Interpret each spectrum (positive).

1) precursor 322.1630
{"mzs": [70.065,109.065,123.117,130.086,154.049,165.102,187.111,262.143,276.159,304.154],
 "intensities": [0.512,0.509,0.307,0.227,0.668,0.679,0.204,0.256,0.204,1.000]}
Likely formula C17H23NO5 ([M+H]+, ion C17H24NO5+). Retention time: 238 s.
Peak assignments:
70.065 C4H8N+
109.065 C7H9O+
123.117 C9H15+
130.086 C6H12NO2+
154.049 C7H8NO3+
187.111 C13H15O+
262.143 C15H20NO3+ (C2H4O2 lost)
276.159 C16H22NO3+ (CH2O2 lost)
304.154 C17H22NO4+ (H2O lost)

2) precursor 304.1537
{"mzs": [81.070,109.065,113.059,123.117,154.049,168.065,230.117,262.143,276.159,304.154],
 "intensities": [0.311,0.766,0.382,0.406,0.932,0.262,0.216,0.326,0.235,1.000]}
The ion is C17H22NO4+. Retention time: 238 s.
Peak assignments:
81.070 C6H9+
109.065 C7H9O+
113.059 C6H9O2+
123.117 C9H15+
154.049 C7H8NO3+
168.065 C8H10NO3+
230.117 C14H16NO2+ (C3H6O2 lost)
262.143 C15H20NO3+ (C2H2O lost)
276.159 C16H22NO3+ (CO lost)
304.154 C17H22NO4+ precursor

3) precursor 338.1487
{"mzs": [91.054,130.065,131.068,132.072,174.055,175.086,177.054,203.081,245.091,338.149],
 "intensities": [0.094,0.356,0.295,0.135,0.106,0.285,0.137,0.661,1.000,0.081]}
Likely formula C19H19N3O3 ([M+H]+, ion C19H20N3O3+). Retention time: 238 s.
Peak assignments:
91.054 C7H7+
130.065 C9H8N+
174.055 C10H8NO2+
175.086 C10H11N2O+
177.054 C10H9O3+
203.081 C11H11N2O2+
245.091 C13H13N2O3+ (C6H7N lost)
338.149 C19H20N3O3+ precursor

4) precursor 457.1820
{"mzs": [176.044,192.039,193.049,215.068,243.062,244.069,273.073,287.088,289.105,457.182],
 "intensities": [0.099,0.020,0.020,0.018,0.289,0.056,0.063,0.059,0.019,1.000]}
Likely formula C23H30O8 ([M+Na]+, ion C23H30NaO8+). Retention time: 238 s.
Peak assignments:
176.044 C8H9NaO3+•
193.049 C10H9O4+
215.068 C11H12NaO3+
243.062 C12H12NaO4+
273.073 C13H14NaO5+
287.088 C14H16NaO5+
289.105 C14H18NaO5+
457.182 C23H30NaO8+ precursor

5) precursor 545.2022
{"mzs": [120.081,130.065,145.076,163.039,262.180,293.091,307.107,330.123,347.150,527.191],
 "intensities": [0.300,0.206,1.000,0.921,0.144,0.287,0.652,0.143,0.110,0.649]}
Likely formula C29H28N4O7 ([M+H]+, ion C29H29N4O7+). Likely class: Carboxylic acids and derivatives. Retention time: 239 s.
Peak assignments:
120.081 C8H10N+
130.065 C9H8N+
145.076 C9H9N2+
163.039 C9H7O3+
293.091 C17H13N2O3+
307.107 C18H15N2O3+
330.123 C20H16N3O2+
347.150 C20H19N4O2+
527.191 C29H27N4O6+ (H2O lost)

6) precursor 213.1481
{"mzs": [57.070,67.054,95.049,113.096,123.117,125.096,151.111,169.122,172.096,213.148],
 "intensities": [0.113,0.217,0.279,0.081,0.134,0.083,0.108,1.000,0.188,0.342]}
The ion is C12H21O3+. Retention time: 242 s.
Peak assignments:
57.070 C4H9+
67.054 C5H7+
95.049 C6H7O+
113.096 C7H13O+
123.117 C9H15+ (C3H6O3 lost)
125.096 C8H13O+ (C4H8O2 lost)
151.111 C10H15O+ (C2H6O2 lost)
169.122 C10H17O2+ (C2H4O lost)
213.148 C12H21O3+ precursor

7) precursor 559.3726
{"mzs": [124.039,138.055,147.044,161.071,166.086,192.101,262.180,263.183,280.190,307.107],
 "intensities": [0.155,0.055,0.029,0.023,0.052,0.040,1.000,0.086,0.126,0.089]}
The ion is C32H51N2O6+. Likely class: Pyridines and derivatives. Retention time: 243 s.
Peak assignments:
124.039 C6H6NO2+
138.055 C7H8NO2+
166.086 C9H12NO2+
192.101 C11H14NO2+
262.180 C16H24NO2+
280.190 C16H26NO3+
307.107 C18H15N2O3+

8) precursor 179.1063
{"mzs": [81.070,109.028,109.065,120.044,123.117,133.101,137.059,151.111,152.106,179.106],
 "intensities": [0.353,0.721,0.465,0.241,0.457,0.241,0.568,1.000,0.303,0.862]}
The ion is C11H15O2+. Retention time: 243 s.
Peak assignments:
81.070 C6H9+ (C5H6O2 lost)
109.028 C6H5O2+ (C5H10 lost)
109.065 C7H9O+ (C4H6O lost)
123.117 C9H15+ (C2O2 lost)
133.101 C10H13+ (CH2O2 lost)
137.059 C8H9O2+ (C3H6 lost)
151.111 C10H15O+ (CO lost)
179.106 C11H15O2+ precursor

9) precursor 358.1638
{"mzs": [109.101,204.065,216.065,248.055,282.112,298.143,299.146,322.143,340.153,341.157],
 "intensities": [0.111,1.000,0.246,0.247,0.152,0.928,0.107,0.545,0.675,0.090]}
The ion is C20H24NO5+. Retention time: 243 s.
Peak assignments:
109.101 C8H13+
204.065 C11H10NO3+
216.065 C12H10NO3+
248.055 C12H10NO5+
282.112 C17H16NO3+ (C3H8O2 lost)
298.143 C18H20NO3+ (C2H4O2 lost)
322.143 C20H20NO3+ (2 H2O lost)
340.153 C20H22NO4+ (H2O lost)

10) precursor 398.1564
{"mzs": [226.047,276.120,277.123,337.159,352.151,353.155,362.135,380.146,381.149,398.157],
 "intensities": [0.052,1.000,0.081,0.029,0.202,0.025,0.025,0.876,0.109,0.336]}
Likely formula C20H25NO6 ([M+Na]+, ion C20H25NNaO6+). Likely class: Phenols. Retention time: 244 s.
Peak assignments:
226.047 C11H9NNaO3+
276.120 C13H19NNaO4+
352.151 C19H23NNaO4+ (CH2O2 lost)
380.146 C20H23NNaO5+ (H2O lost)
398.157 C20H25NNaO6+ precursor

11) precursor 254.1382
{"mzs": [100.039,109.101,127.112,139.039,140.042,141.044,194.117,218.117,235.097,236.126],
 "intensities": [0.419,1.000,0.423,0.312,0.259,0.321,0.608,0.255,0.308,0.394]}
Likely formula C13H19NO4 ([M+H]+, ion C13H20NO4+). Retention time: 244 s.
Peak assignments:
100.039 C4H6NO2+
109.101 C8H13+
127.112 C8H15O+
139.039 C7H7O3+
194.117 C11H16NO2+ (C2H4O2 lost)
218.117 C13H16NO2+ (2 H2O lost)

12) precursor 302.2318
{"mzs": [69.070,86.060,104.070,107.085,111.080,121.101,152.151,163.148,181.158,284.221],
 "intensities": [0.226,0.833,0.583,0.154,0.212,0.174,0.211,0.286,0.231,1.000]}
Likely formula C16H31NO4 ([M+H]+, ion C16H32NO4+). Likely class: Carboxylic acids and derivatives. Retention time: 246 s.
Peak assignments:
69.070 C5H9+
86.060 C4H8NO+
104.070 C4H10NO2+
107.085 C8H11+
111.080 C7H11O+
121.101 C9H13+
163.148 C12H19+
181.158 C12H21O+
284.221 C16H30NO3+ (H2O lost)

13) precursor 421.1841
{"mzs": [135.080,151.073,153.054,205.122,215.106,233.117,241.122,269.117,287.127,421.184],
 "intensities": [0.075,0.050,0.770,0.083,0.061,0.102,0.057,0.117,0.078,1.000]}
Likely formula C22H28O8 ([M+H]+, ion C22H29O8+). Retention time: 247 s.
Chance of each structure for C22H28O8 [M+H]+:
Emerone A, Cc1oc(=O)c2c(c1C)OC1(C)C(O)C(=O)C3(O)C(C)(C)C(=O)CC3(O)C(C)C1C2 (0.07)
Aspertetranone C, Cc1oc(=O)c2c(c1C)OC1(C)C(C2)C(C)C2(O)CC(=O)C(C)(C)C(=O)C2(O)C1O (0.07)
other (0.86)
Peak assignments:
135.080 C9H11O+
153.054 C8H9O3+
205.122 C13H17O2+
215.106 C14H15O2+
233.117 C14H17O3+
241.122 C16H17O2+
269.117 C17H17O3+
287.127 C17H19O4+
421.184 C22H29O8+ precursor

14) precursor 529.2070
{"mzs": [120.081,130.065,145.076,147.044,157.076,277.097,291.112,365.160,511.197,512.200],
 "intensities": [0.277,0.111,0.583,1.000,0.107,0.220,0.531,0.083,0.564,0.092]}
Likely formula C29H28N4O6 ([M+H]+, ion C29H29N4O6+). Likely class: Carboxylic acids and derivatives. Retention time: 247 s.
Peak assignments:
120.081 C8H10N+
130.065 C9H8N+
145.076 C9H9N2+
147.044 C9H7O2+
157.076 C10H9N2+
277.097 C17H13N2O2+
291.112 C18H15N2O2+
365.160 C20H21N4O3+
511.197 C29H27N4O5+ (H2O lost)

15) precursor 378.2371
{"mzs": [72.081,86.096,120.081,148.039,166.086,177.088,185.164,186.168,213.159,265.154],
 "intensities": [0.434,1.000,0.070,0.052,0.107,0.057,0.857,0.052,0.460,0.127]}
Likely formula C20H31N3O4 ([M+H]+, ion C20H32N3O4+). Likely class: Polypeptides. Retention time: 247 s.
Chance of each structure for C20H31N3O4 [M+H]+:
Ile-Val-Phe, CCC(C)C(N)C(=O)NC(C(=O)NC(Cc1ccccc1)C(=O)O)C(C)C (0.44)
Leu-Val-Phe, CC(C)CC(N)C(=O)NC(C(=O)NC(Cc1ccccc1)C(=O)O)C(C)C (0.04)
Val-Ile-Phe, CCC(C)C(NC(=O)C(N)C(C)C)C(=O)NC(Cc1ccccc1)C(=O)O (0.03)
other (0.49)
Peak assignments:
72.081 C4H10N+
86.096 C5H12N+
120.081 C8H10N+
148.039 C8H6NO2+
166.086 C9H12NO2+
185.164 C10H21N2O+
213.159 C11H21N2O2+
265.154 C14H21N2O3+

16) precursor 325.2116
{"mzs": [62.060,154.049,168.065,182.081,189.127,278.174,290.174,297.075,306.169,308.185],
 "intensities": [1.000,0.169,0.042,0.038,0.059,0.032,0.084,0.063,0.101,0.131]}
The ion is C17H29N2O4+. Retention time: 249 s.
Peak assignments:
62.060 C2H8NO+
154.049 C7H8NO3+
168.065 C8H10NO3+
189.127 C13H17O+
290.174 C17H24NO3+ (H2O + NH3 lost)
308.185 C17H26NO4+ (NH3 lost)

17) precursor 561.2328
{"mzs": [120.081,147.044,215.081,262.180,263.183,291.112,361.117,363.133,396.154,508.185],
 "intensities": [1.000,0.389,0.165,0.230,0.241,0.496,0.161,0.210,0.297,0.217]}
The ion is C30H33N4O7+. Likely class: Carboxylic acids and derivatives. Retention time: 249 s.
Peak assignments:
120.081 C8H10N+
147.044 C9H7O2+
215.081 C12H11N2O2+
262.180 C16H24NO2+
291.112 C18H15N2O2+
361.117 C21H17N2O4+
363.133 C21H19N2O4+
396.154 C21H22N3O5+
508.185 C30H26N3O5+ (2 H2O + NH3 lost)

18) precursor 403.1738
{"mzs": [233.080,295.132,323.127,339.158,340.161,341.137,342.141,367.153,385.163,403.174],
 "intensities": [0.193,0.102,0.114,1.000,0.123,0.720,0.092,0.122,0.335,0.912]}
Likely formula C22H26O7 ([M+H]+, ion C22H27O7+). Retention time: 252 s.
Peak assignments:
233.080 C13H13O4+
295.132 C19H19O3+
323.127 C20H19O4+ (C2H8O3 lost)
339.158 C21H23O4+ (CH2O2 + H2O lost)
341.137 C20H21O5+ (C2H6O2 lost)
367.153 C22H23O5+ (2 H2O lost)
385.163 C22H25O6+ (H2O lost)
403.174 C22H27O7+ precursor

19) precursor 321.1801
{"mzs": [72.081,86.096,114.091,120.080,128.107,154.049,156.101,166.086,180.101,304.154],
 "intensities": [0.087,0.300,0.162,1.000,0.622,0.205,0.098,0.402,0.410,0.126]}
The ion is C17H25N2O4+. Likely class: Carboxylic acids and derivatives. Retention time: 255 s.
Peak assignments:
72.081 C4H10N+
86.096 C5H12N+
114.091 C6H12NO+
120.080 C8H10N+
128.107 C7H14NO+
154.049 C7H8NO3+
156.101 C8H14NO2+
166.086 C9H12NO2+
180.101 C10H14NO2+
304.154 C17H22NO4+ (NH3 lost)

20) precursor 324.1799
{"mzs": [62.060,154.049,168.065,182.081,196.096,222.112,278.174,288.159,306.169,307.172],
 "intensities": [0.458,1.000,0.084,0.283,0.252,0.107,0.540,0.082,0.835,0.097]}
Likely formula C17H25NO5 ([M+H]+, ion C17H26NO5+). Retention time: 255 s.
Peak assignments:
62.060 C2H8NO+
154.049 C7H8NO3+
168.065 C8H10NO3+
182.081 C9H12NO3+
196.096 C10H14NO3+
222.112 C12H16NO3+
278.174 C16H24NO3+ (CH2O2 lost)
288.159 C17H22NO3+ (2 H2O lost)
306.169 C17H24NO4+ (H2O lost)

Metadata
Species named by the depositors: Alternaria
Mass spectrometer: Q Exactive
Sample: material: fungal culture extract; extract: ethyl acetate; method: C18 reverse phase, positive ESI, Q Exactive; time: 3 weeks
Dataset: Chemical and Genetic Fungal Diversity
